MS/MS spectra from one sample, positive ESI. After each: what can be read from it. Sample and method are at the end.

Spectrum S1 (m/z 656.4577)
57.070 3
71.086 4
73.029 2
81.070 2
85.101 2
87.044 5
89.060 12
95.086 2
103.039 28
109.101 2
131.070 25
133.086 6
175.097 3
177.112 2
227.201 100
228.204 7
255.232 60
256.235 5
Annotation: Ion C32H66NO12+, likely [M+NH4]+ of C32H62O12; structure open. Class: Fatty Acyls. Confidence 1.00. Elutes at 437 s.
Peaks: 87.044 C4H7O2+; 89.060 C4H9O2+; 103.039 C4H7O3+; 131.070 C6H11O3+; 227.201 C14H27O2+; 255.232 C16H31O2+

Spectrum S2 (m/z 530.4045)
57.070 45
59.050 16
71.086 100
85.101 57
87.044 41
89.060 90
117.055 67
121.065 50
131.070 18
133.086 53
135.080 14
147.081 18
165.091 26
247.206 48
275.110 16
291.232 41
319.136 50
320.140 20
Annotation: Ion C29H56NO7+, likely [M+NH4]+ of C29H52O7; structure open. Confidence 0.97. Elutes at 438 s.
Ranked candidates for C29H52O7 [M+NH4]+: CCCCCCCCCc1ccc(OCCOCCOCCOCCOCCOCCOCC)cc1: 6%; CCCCCCCCCCCc1ccc(OCCOCCOCCOCCOCCOCCO)cc1 (in silico): 5%; other: 89%
Peaks: 57.070 C4H9+; 59.050 C3H7O+; 71.086 C5H11+; 85.101 C6H13+; 87.044 C4H7O2+; 117.055 C5H9O3+; 121.065 C8H9O+; 131.070 C6H11O3+; 135.080 C9H11O+; 147.081 C10H11O+; 165.091 C10H13O2+; 247.206 C17H27O+; 291.232 C19H31O2+

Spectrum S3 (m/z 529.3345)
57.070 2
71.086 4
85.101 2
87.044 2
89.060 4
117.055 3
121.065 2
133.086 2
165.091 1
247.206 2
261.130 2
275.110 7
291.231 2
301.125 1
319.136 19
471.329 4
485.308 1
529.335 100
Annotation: Ion C26H50NaO9+, likely [M+Na]+ of C26H50O9; structure open. Confidence 0.96. Elutes at 439 s.
Ranked candidates for C26H50O9 [M+Na]+: CCCCCCCCCCCCCC(=O)OCCOCCOCCOCCOCCOCC(=O)O (in silico): 22%; other: 78%
Peaks: 57.070 C4H9+; 71.086 C5H11+; 85.101 C6H13+; 87.044 C4H7O2+; 89.060 C4H9O2+; 117.055 C5H9O3+; 121.065 C8H9O+; 165.091 C10H13O2+; 247.206 C17H27O+; 261.130 C10H22NaO6+; 275.110 C10H20NaO7+; 291.231 C17H32NaO2+; 301.125 C12H22NaO7+; 319.136 C12H24NaO8+; 485.308 C24H46NaO8+; 529.335 precursor

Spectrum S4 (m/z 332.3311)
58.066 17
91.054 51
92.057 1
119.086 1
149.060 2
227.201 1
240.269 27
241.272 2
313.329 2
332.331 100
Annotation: Ion formula C23H42N+; adduct and structure open. Class: Benzene and substituted derivatives. Confidence 1.00. Elutes at 441 s.
Peaks: 58.066 C3H8N+; 91.054 C7H7+; 240.269 C16H34N+; 332.331 precursor

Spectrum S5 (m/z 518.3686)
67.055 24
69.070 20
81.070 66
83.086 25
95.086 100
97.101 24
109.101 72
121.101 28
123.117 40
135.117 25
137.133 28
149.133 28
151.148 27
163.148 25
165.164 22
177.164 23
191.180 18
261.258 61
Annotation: Ion C27H52NO8+, likely [M+NH4]+ of C27H48O8; structure open. Class: Carboxylic acids and derivatives. Confidence 0.95. Elutes at 448 s.
Peaks: 67.055 C5H7+; 69.070 C5H9+; 81.070 C6H9+; 83.086 C6H11+; 95.086 C7H11+; 97.101 C7H13+; 109.101 C8H13+; 123.117 C9H15+; 135.117 C10H15+; 137.133 C10H17+; 149.133 C11H17+; 151.148 C11H19+; 163.148 C12H19+; 165.164 C12H21+; 177.164 C13H21+; 191.180 C14H23+; 261.258 C19H33+

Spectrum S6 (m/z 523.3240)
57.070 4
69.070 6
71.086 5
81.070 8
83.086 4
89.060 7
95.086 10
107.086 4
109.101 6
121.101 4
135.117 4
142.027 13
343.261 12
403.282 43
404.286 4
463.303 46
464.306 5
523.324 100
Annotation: Ion C27H48NaO8+, likely [M+Na]+ of C27H48O8; structure open. Confidence 0.96. Elutes at 448 s.
Ranked candidates for C27H48O8 [M+Na]+: 2,3-diacetyloxypropyl 12-acetyloxyoctadecanoate, CCCCCCC(CCCCCCCCCCC(=O)OCC(COC(C)=O)OC(C)=O)OC(C)=O: 12%; other: 88%
Peaks: 57.070 C4H9+; 69.070 C5H9+; 71.086 C5H11+; 81.070 C6H9+; 83.086 C6H11+; 95.086 C7H11+; 107.086 C8H11+; 109.101 C8H13+; 135.117 C10H15+; 142.027 C6H6O4+•; 343.261 C21H36NaO2+; 403.282 C23H40NaO4+; 463.303 C25H44NaO6+; 523.324 precursor

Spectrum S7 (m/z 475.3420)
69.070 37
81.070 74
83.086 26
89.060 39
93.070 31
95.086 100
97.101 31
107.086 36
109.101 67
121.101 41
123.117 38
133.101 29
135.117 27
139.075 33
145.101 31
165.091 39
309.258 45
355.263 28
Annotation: Tentative composition C29H47O5+. Confidence 0.59. Elutes at 449 s.
Ranked candidates for C29H46O5 [M+H]+: 16-Desacetylfusidic acid, CC(C)=CCCC(C(=O)O)=C1C(O)CC2(C)C1CC(O)C1C3(C)CCC(O)C(C)C3CCC12C: 11%; other: 89%
Peaks: 69.070 C5H9+; 81.070 C6H9+; 83.086 C6H11+; 93.070 C7H9+; 95.086 C7H11+; 97.101 C7H13+; 107.086 C8H11+; 109.101 C8H13+; 123.117 C9H15+; 135.117 C10H15+; 139.075 C8H11O2+; 145.101 C11H13+; 165.091 C10H13O2+; 309.258 C23H33+; 355.263 C24H35O2+

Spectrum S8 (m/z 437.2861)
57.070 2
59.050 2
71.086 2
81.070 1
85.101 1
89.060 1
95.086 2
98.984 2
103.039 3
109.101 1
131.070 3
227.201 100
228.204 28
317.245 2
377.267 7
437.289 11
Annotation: Ion C23H42NaO6+, likely [M+Na]+ of C23H42O6; structure open. Confidence 0.96. Elutes at 451 s.
Peaks: 227.201 C14H27O2+; 377.267 C21H38NaO4+; 437.289 precursor

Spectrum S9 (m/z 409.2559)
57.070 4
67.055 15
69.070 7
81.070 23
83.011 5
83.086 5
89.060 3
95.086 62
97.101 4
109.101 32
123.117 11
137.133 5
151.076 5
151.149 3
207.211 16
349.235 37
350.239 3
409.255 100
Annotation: Ion C21H38NaO6+, likely [M+Na]+ of C21H38O6; structure open. Confidence 0.99. Elutes at 451 s.
Ranked candidates for C21H38O6 [M+Na]+: (2,3-diacetyloxy-4-methyltetradecyl) acetate, CCCCCCCCCCC(C)C(OC(C)=O)C(COC(C)=O)OC(C)=O: 5%; (6,10-diacetyloxy-3,7,11-trimethyldodecyl) acetate, CC(=O)OCCC(C)CCC(OC(C)=O)C(C)CCC(OC(C)=O)C(C)C: 5%; CCCCCCCCCCCCC(OC(C)=O)C(COC(C)=O)OC(C)=O (in silico): 4%; other: 86%
Peaks: 57.070 C4H9+; 67.055 C5H7+; 69.070 C5H9+; 81.070 C6H9+; 83.011 C2H4NaO2+; 83.086 C6H11+; 95.086 C7H11+; 97.101 C7H13+; 109.101 C8H13+; 123.117 C9H15+; 137.133 C10H17+; 151.076 C9H11O2+; 151.149 C11H19+; 207.211 C15H27+; 349.235 C19H34NaO4+; 409.255 precursor

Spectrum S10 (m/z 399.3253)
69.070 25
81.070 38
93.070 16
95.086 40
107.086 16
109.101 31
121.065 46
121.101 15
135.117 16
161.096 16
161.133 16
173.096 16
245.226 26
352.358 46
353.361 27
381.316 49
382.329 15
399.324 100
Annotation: Ion formula C27H43O2+; adduct and structure open. Class: Steroids and steroid derivatives. Confidence 1.00. Elutes at 453 s.
Ranked candidates for C27H42O2 [M+H]+: CC(CCCC(C)(C)O)C1CCC2C3CC=C4CC(=O)C=CC4(C)C3CCC12C: 38%; CC(C)CC=CC(C)C1CCC2C3CCC4CC(=O)C=CC4(C)C3(O)CCC12C: 4%; other: 58%
Peaks: 69.070 C5H9+; 81.070 C6H9+; 93.070 C7H9+; 95.086 C7H11+; 107.086 C8H11+; 109.101 C8H13+; 121.065 C8H9O+; 135.117 C10H15+; 161.096 C11H13O+; 161.133 C12H17+; 173.096 C12H13O+; 245.226 C18H29+; 381.316 C27H41O+; 399.324 precursor

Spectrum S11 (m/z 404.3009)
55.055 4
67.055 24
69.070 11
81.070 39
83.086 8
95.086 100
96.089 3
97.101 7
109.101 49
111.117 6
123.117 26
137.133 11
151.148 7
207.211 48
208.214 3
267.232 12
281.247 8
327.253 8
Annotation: Ion C21H42NO6+, likely [M+NH4]+ of C21H38O6; structure open. Confidence 0.99. Elutes at 453 s.
Peaks: 67.055 C5H7+; 69.070 C5H9+; 81.070 C6H9+; 83.086 C6H11+; 95.086 C7H11+; 97.101 C7H13+; 109.101 C8H13+; 111.117 C8H15+; 123.117 C9H15+; 137.133 C10H17+; 151.148 C11H19+; 207.211 C15H27+; 267.232 C17H31O2+; 281.247 C18H33O2+; 327.253 C19H35O4+

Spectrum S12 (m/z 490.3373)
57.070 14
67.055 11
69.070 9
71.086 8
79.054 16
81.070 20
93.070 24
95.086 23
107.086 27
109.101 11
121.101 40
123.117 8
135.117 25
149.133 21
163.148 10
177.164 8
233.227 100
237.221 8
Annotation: Ion C25H48NO8+, likely [M+NH4]+ of C25H44O8; structure open. Class: Carboxylic acids and derivatives. Confidence 0.95. Elutes at 456 s.
Peaks: 57.070 C4H9+; 67.055 C5H7+; 69.070 C5H9+; 71.086 C5H11+; 79.054 C6H7+; 81.070 C6H9+; 93.070 C7H9+; 95.086 C7H11+; 107.086 C8H11+; 109.101 C8H13+; 123.117 C9H15+; 135.117 C10H15+; 149.133 C11H17+; 163.148 C12H19+; 177.164 C13H21+; 233.227 C17H29+; 237.221 C16H29O+

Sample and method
Organism or sample type: Homo sapiens
Acquired on: Q Exactive
Study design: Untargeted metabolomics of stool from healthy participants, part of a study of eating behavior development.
Extract: ethanol-water (9:1)
Clinical group: healthy
Material: stool
Method: C18 RP-UHPLC, Q Exactive, positive mode
Data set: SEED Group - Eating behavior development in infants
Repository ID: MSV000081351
